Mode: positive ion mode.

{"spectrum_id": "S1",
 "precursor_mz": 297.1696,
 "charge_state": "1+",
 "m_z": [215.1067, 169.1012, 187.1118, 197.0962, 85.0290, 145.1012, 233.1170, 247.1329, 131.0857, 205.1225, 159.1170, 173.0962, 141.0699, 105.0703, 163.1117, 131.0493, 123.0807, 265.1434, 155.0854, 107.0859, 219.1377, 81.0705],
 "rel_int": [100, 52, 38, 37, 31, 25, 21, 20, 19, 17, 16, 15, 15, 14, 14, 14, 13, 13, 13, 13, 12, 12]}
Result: Assigned ions: 215.1067 C14H15O2+, 197.0962 C14H13O+, 187.1118 C13H15O+, 169.1012 C13H13+. C16H25O5+; most likely C16H24O5 as [M+H]+. No structure assigned. Estimated probability 0.92. Observed at 9.2 min.

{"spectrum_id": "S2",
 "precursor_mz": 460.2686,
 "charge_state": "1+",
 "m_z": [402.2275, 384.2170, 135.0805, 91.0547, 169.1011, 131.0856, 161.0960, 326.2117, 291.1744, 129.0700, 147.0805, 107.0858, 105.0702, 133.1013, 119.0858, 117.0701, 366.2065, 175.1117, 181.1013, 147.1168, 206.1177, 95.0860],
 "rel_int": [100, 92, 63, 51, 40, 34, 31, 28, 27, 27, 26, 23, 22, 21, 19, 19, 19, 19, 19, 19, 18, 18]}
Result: Composition C26H38NO6+; not identified further. Estimated probability 0.97. Observed at 9.3 min.

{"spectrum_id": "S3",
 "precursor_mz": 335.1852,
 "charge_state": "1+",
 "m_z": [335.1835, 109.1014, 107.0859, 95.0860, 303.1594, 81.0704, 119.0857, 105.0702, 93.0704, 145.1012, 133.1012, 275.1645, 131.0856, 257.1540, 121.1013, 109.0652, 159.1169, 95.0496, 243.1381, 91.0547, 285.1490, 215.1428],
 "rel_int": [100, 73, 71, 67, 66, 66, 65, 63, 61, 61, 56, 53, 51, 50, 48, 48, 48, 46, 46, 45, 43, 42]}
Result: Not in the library, but it fragments like 3-HYDROXY-4-(SUCCIN-2-YL)-CARYOLANE delta-LACTONE (CC12CCC3C(CC3(C)C)C3(C1)OC(=O)CC(C(=O)O)C3CC2) offset by +13.9793 = +O -H2. 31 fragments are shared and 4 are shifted. So [M+H]+ of C19H26O5. The scaffold is a hypothesis. Observed at 9.4 min.

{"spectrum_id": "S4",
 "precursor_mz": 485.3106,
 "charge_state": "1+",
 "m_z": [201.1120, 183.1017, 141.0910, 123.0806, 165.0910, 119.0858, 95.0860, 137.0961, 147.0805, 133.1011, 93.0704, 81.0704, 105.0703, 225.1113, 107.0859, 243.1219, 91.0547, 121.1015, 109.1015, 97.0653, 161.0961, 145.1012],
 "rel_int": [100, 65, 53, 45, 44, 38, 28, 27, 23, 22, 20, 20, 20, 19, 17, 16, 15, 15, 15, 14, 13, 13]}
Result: C26H45O8+; most likely C26H44O8 as [M+H]+. No structure assigned. Estimated probability 0.94. Observed at 9.4 min.

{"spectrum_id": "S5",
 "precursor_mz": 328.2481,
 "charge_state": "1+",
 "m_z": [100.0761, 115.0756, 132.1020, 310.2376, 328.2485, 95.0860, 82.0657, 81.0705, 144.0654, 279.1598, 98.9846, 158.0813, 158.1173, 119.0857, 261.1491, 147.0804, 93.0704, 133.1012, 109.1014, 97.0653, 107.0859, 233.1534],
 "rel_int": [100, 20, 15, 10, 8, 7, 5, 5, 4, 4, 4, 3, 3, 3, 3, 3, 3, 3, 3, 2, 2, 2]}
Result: Composition C18H34NO4+; not identified further. Estimated probability 1.00. Observed at 9.4 min.

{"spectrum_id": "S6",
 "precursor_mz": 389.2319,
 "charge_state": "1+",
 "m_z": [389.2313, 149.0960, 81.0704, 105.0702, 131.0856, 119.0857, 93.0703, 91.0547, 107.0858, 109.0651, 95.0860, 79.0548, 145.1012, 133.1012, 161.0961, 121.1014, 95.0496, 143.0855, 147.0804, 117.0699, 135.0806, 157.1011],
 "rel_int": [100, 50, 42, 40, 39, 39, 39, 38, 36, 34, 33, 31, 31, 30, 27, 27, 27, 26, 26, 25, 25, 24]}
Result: Peaks explained: 119.0857 C9H11+, 107.0858 C8H11+, 105.0702 C8H9+, 93.0703 C7H9+, 91.0547 C7H7+, 81.0704 C6H9+. Composition C23H33O5+; not identified further. Estimated probability 0.99. Observed at 9.4 min.

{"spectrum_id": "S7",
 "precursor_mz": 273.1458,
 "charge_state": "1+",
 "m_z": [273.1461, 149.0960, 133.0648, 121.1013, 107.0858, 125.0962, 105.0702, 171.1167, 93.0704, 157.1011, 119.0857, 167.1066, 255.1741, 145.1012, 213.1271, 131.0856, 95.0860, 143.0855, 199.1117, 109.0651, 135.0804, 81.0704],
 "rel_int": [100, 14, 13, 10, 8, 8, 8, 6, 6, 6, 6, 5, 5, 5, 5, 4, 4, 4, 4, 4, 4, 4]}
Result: C15H22NaO3+; most likely C15H22O3 as [M+Na]+. No structure assigned. Estimated probability 0.96. Observed at 9.5 min.

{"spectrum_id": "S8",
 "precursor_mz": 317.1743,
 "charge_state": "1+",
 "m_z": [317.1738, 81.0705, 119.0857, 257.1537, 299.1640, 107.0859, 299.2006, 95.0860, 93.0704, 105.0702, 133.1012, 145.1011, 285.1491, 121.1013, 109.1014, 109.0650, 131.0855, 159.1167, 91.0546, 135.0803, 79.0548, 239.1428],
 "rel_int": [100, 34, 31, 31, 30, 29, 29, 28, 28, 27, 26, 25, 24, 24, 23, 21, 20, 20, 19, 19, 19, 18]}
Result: Main product ions: 299.1640 C19H23O3+, 257.1537 C17H21O2+, 119.0857 C9H11+, 107.0859 C8H11+, 95.0860 C7H11+, 81.0705 C6H9+. Composition C19H25O4+; not identified further. Estimated probability 1.00. Observed at 9.6 min.

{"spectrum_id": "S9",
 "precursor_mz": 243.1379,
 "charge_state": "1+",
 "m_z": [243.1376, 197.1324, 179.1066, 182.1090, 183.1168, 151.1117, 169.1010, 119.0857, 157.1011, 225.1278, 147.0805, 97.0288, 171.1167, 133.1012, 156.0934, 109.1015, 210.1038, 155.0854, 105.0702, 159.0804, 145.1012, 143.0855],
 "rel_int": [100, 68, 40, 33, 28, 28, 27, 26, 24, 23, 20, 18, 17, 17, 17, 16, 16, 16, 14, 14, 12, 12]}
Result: Composition C16H19O2+; not identified further. Estimated probability 1.00. Observed at 9.7 min.

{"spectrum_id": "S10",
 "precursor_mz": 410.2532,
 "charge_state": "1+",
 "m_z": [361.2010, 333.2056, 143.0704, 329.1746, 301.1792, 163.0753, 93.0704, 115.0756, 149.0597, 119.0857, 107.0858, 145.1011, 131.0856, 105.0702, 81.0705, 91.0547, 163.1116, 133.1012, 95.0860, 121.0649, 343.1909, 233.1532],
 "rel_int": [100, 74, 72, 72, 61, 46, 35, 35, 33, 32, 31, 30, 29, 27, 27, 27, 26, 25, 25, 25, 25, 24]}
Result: Main product ions: 361.2010 C21H29O5+, 333.2056 C20H29O4+. C22H36NO6+; most likely C22H32O6 as [M+NH4]+. No structure assigned. Estimated probability 0.97. Observed at 9.7 min.

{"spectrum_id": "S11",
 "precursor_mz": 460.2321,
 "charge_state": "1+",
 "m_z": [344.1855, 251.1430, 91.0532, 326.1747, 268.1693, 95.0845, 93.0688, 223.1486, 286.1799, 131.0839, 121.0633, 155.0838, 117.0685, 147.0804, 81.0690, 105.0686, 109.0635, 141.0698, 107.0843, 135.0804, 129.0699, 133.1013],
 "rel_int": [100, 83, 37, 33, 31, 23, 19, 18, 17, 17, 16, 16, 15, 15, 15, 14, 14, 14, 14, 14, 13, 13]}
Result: Composition C25H34NO7+; not identified further. Estimated probability 0.96. Observed at 9.8 min.

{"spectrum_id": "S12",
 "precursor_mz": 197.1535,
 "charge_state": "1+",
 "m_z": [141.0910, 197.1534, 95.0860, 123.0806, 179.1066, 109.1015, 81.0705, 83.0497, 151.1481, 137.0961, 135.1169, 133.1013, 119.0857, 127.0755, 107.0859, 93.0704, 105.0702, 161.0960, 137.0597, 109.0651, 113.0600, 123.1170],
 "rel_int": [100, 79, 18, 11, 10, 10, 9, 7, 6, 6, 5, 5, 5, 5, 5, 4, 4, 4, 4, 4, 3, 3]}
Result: Fragment formulas: 141.0910 C8H13O2+, 95.0860 C7H11+. Composition C12H21O2+; not identified further. Estimated probability 1.00. Observed at 9.8 min.

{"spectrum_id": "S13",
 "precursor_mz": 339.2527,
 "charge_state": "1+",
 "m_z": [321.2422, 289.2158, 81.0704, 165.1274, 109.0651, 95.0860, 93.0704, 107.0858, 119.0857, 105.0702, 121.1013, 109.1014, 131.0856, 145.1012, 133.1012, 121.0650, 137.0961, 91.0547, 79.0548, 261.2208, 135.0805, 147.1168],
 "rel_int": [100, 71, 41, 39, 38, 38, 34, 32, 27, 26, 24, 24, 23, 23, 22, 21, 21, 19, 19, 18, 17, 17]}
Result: Main product ions: 321.2422 C20H33O3+, 289.2158 C19H29O2+, 81.0704 C6H9+. C20H35O4+; most likely C20H34O4 as [M+H]+. No structure assigned. Estimated probability 0.94. Observed at 10.0 min.

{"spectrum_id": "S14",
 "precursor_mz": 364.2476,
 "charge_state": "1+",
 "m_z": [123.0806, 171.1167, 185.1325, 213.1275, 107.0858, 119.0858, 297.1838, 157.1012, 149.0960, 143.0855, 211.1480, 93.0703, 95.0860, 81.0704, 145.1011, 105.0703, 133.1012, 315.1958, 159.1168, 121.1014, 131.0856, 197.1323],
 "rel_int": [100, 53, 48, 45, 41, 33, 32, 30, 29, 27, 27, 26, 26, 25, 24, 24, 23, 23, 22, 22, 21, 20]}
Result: C21H34NO4+; most likely C21H30O4 as [M+NH4]+. No structure assigned. Estimated probability 0.98. Observed at 10.1 min.
Chance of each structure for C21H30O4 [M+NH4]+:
C=C1CC23CCC(C(=C)C)C(C)(CCC(=O)OC)C2CC1C(O)C3=O, p=6%
C=C(C)C1CCC2(C)CC1C1=C(C(CC(C)=O)OC1)C2CC(=O)OC, p=6%
something else, p=88%

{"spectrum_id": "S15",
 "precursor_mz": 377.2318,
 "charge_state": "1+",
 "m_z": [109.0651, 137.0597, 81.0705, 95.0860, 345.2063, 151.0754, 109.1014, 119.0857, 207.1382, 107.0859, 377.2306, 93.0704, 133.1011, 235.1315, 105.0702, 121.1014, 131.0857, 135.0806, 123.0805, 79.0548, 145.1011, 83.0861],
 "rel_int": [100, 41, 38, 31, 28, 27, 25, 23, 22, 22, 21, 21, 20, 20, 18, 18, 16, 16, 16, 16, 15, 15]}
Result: Composition C22H33O5+; not identified further. Estimated probability 1.00. Observed at 10.1 min.

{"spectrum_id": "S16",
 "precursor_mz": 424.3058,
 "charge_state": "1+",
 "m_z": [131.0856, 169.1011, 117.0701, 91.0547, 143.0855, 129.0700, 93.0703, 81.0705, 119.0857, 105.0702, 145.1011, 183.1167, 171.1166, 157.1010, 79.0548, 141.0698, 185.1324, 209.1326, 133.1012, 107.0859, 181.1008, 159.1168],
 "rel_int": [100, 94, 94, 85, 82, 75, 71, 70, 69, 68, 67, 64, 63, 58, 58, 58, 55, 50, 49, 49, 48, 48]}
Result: Assigned ions: 169.1011 C13H13+, 143.0855 C11H11+, 117.0701 C9H9+, 91.0547 C7H7+. C24H42NO5+; most likely C24H38O5 as [M+NH4]+. No structure assigned. Estimated probability 0.95. Observed at 10.1 min.

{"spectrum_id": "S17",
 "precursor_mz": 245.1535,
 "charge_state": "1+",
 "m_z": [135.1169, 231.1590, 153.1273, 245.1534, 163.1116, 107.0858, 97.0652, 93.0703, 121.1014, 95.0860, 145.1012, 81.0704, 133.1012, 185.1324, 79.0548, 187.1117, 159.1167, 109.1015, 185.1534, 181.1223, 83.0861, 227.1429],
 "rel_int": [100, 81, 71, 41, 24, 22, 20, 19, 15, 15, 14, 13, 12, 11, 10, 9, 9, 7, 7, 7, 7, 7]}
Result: Main product ions: 163.1116 C11H15O+, 153.1273 C10H17O+, 135.1169 C10H15+, 107.0858 C8H11+, 97.0652 C6H9O+, 93.0703 C7H9+. Composition C16H21O2+; not identified further. Estimated probability 0.99. Observed at 10.1 min.

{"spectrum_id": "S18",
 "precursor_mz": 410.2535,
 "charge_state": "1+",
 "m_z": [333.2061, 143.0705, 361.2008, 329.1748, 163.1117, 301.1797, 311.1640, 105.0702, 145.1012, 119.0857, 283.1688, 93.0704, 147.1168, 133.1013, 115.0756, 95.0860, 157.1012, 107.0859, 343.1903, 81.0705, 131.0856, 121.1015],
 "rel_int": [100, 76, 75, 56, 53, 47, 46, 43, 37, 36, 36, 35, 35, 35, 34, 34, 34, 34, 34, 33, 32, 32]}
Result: Fragment formulas: 361.2008 C21H29O5+, 333.2061 C20H29O4+, 143.0705 C7H11O3+. C22H36NO6+; most likely C22H32O6 as [M+NH4]+. No structure assigned. Estimated probability 0.98. Observed at 10.1 min.

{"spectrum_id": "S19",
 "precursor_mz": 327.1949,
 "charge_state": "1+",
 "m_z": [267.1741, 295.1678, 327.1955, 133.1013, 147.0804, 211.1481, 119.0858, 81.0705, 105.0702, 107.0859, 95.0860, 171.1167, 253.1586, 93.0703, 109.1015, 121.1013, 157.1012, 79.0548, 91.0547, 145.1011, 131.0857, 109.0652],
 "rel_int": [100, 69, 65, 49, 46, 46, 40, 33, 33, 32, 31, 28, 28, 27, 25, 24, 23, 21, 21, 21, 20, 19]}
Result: Composition C21H27O3+; not identified further. Estimated probability 1.00. Observed at 10.2 min.

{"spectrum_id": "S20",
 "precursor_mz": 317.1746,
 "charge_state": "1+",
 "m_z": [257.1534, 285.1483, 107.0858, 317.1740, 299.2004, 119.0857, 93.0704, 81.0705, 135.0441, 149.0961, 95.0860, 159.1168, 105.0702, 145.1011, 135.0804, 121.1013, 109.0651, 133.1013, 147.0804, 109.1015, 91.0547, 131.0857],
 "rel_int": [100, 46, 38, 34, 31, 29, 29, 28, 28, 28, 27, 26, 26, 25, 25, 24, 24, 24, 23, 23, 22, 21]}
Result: Peaks explained: 285.1483 C18H21O3+, 257.1534 C17H21O2+, 107.0858 C8H11+. Composition C19H25O4+; not identified further. Estimated probability 1.00. Observed at 10.3 min.

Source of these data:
Source given for the study: environmental samples
Mass spectrometer: Q Exactive
Material: seawater dissolved organic matter
Method: IODA acquisition, positive mode
Study: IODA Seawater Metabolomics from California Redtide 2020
Tags: DOM, Redtide, California, IODA, DDA, LC-MS/MS
